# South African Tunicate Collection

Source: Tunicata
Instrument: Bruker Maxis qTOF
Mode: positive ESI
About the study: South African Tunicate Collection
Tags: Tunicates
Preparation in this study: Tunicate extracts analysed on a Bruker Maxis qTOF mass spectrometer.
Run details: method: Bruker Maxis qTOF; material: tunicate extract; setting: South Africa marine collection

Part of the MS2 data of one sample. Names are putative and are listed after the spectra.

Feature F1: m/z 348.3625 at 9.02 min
> 95.084 = 47
> 107.082 = 59
> 121.098 = 77
> 136.091 = 68
> 184.071 = 50
> 207.066 = 73
> 291.229 = 83
> 313.242 = 50
> 319.246 = 64
> 331.243 = 48
> 331.303 = 54
> 332.330 = 185 [C23H42N+]
> 333.336 = 104
> 334.347 = 999 [C23H44N+]
> 346.243 = 62
> 346.276 = 59
> 346.343 = 58
> 348.361 = 263 [C24H46N+ (precursor)]
Feature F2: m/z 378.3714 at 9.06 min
> 109.099 = 63
> 121.102 = 68 [C9H13+]
> 123.117 = 55 [C9H15+]
> 135.118 = 46 [C10H15+]
> 137.134 = 45
> 195.121 = 22
> 203.138 = 28
> 219.207 = 26
> 223.198 = 28
> 237.223 = 24
> 259.288 = 28
> 271.876 = 32
> 303.308 = 49 [C22H39+]
> 321.316 = 33
> 343.340 = 46
> 345.285 = 24
> 345.354 = 44
> 349.354 = 28
> 359.200 = 31
> 360.363 = 999 [C25H46N+]
> 361.367 = 398
> 361.416 = 40
> 362.370 = 99
> 363.315 = 25
> 363.375 = 32
> 376.319 = 22
> 376.358 = 56
> 378.375 = 118 [C25H48NO+ (precursor)]
Feature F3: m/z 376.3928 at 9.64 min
> 109.102 = 25
> 151.098 = 51
> 184.071 = 57
> 233.179 = 33
> 295.225 = 29
> 345.362 = 22
> 360.361 = 104 [C25H46N+]
> 361.291 = 45
> 362.378 = 999 [C25H48N+]
Feature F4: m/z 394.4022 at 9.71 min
> 100.073 = 62
> 159.115 = 91
> 184.073 = 47
> 195.134 = 65
> 237.177 = 52
> 333.287 = 58
> 334.352 = 73
> 359.368 = 102 [C26H47+]
> 374.378 = 107
> 375.302 = 125
> 375.384 = 69
> 376.312 = 51
> 376.394 = 999 [C26H50N+]
> 377.319 = 83
> 377.398 = 539
> 378.397 = 106
> 392.354 = 56
Feature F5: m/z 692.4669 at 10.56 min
> 109.098 = 69
> 125.005 = 68
> 184.073 = 151 [C5H15NO4P+]
> 185.081 = 72 [C9H13O4+]
> 201.080 = 108
> 211.062 = 75
> 217.203 = 68
> 228.087 = 117
> 261.190 = 72
> 274.162 = 76
> 285.153 = 100
> 307.076 = 56
> 323.228 = 68
> 353.298 = 73
> 368.277 = 94
> 369.302 = 78 [C22H41O4+]
> 413.268 = 76
> 451.270 = 72
> 498.337 = 79 [C27H49NO5P+]
> 548.475 = 61
> 580.340 = 66 [C31H51NO7P+]
> 582.343 = 62
> 632.455 = 82
> 633.444 = 93
> 689.517 = 184
> 690.442 = 108
> 690.516 = 194
> 692.469 = 999 [C39H67NO7P+ (precursor)]
Feature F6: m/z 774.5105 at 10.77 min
> 184.074 = 232 [C5H15NO4P+]
> 231.103 = 59 [C14H15O3+]
> 259.097 = 36
> 260.167 = 37
> 272.168 = 41
> 277.110 = 59
> 279.158 = 54 [C16H23O4+]
> 288.159 = 75
> 295.117 = 58
> 296.125 = 65 [C11H23NO6P+]
> 306.171 = 67 [C17H24NO4+]
> 328.157 = 38 [C19H22NO4+]
> 334.168 = 139 [C18H24NO5+]
> 337.129 = 36
> 374.155 = 42
> 419.314 = 35 [C26H43O4+]
> 602.367 = 41
> 603.385 = 40
> 654.475 = 36
> 655.468 = 42 [C37H68O7P+]
> 658.447 = 40
> 662.389 = 80
> 712.482 = 38
> 714.490 = 166 [C42H69NO6P+]
> 715.502 = 70
> 717.464 = 38
> 772.495 = 159
> 774.514 = 999 [C44H73NO8P+ (precursor)]
Feature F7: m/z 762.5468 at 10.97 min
> 113.023 = 27 [C5H5O3+]
> 175.083 = 24
> 184.073 = 162 [C5H15NO4P+]
> 202.048 = 23 [C4H13NO6P+]
> 300.165 = 31
> 305.147 = 28
> 318.175 = 33
> 334.271 = 32
> 364.176 = 38
> 420.238 = 57
> 441.296 = 22
> 500.401 = 30
> 517.758 = 26
> 520.381 = 27 [C27H55NO6P+]
> 526.382 = 24
> 535.312 = 22
> 551.355 = 24
> 578.478 = 23
> 592.394 = 23
> 599.556 = 24
> 623.508 = 27 [C41H67O4+]
> 647.450 = 32 [C38H64O6P+]
> 705.546 = 40
> 759.485 = 21
> 759.574 = 166
> 760.580 = 124
> 760.683 = 22
> 762.548 = 999 [C44H77NO7P+ (precursor)]
Feature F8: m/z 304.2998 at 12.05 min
> 91.054 = 125 [C7H7+]
> 172.112 = 64
> 212.238 = 385 [C14H30N+]
> 213.242 = 38
> 235.894 = 29
> 304.301 = 999 [C21H38N+ (precursor)]
Feature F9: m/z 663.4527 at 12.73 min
> 308.121 = 18
> 327.076 = 39 [C18H16O4P+]
> 328.081 = 18
> 383.140 = 180 [C22H24O4P+]
> 384.142 = 40
> 385.152 = 24
> 387.037 = 21
> 439.205 = 678 [C26H32O4P+]
> 440.205 = 231
> 441.211 = 36
> 441.279 = 21
> 442.218 = 19
> 495.267 = 886 [C30H40O4P+]
> 496.268 = 310
> 497.272 = 56
> 551.325 = 268 [C34H48O4P+]
> 552.330 = 38
> 607.295 = 21
> 607.391 = 311 [C38H56O4P+]
> 608.395 = 232
> 609.403 = 21
> 660.473 = 31
> 660.622 = 23
> 661.435 = 30
> 661.490 = 24
> 663.453 = 999 [C42H64O4P+ (precursor)]
Feature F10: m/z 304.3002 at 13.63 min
> 91.053 = 122 [C7H7+]
> 129.987 = 45
> 172.108 = 37
> 212.238 = 316 [C14H30N+]
> 213.240 = 33
> 302.233 = 42
> 304.299 = 999 [C21H38N+ (precursor)]
Feature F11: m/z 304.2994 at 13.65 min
> 91.053 = 102 [C7H7+]
> 212.239 = 129 [C14H30N+]
> 304.298 = 999 [C21H38N+ (precursor)]

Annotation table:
F1 (348.3625): Composition C24H46N+; not identified further. This ion alone may not settle the call.
F2 (378.3714): Composition C25H48NO+; not identified further.
F3 (376.3928): Composition C26H50N+; not identified further.
F4 (394.4022): Composition C26H52NO+; not identified further.
F5 (692.4669): The ion is best explained as C39H67NO7P+.
F6 (774.5105): Level 3: PC 36:8 | C44H72NO8P | [M+H]+. Sum composition; the individual chains are not resolved.
F7 (762.5468): [M+H]+ of PC O-36:7, C44H76NO7P (rule-based lipid annotation).
F8 (304.2998): Benzododecinium, CCCCCCCCCCCC[N+](C)(C)Cc1ccccc1 or a close isomer (C21H38N, [M]+).
Chance of each structure for C21H38N [M]+: Benzododecinium, CCCCCCCCCCCC[N+](C)(C)Cc1ccccc1 (96%) | something else (4%)
F9 (663.4527): [M+H]+ of Tris(2,4-di-tert-butylphenyl)phosphate (C42H63O4P); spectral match. CC(C)(C)c1ccc(OP(=O)(Oc2ccc(C(C)(C)C)cc2C(C)(C)C)Oc2ccc(C(C)(C)C)cc2C(C)(C)C)c(C(C)(C)C)c1
F10 (304.3002): Benzododecinium, CCCCCCCCCCCC[N+](C)(C)Cc1ccccc1 or a close isomer (C21H38N, [M]+).
Chance of each structure for C21H38N [M]+: Benzododecinium, CCCCCCCCCCCC[N+](C)(C)Cc1ccccc1 (94%) | something else (6%)
F11 (304.2994): Benzododecinium, CCCCCCCCCCCC[N+](C)(C)Cc1ccccc1 or a close isomer (C21H38N, [M]+). Likely class: Benzene and substituted derivatives.
Chance of each structure for C21H38N [M]+: Benzododecinium, CCCCCCCCCCCC[N+](C)(C)Cc1ccccc1 (97%) | something else (3%)
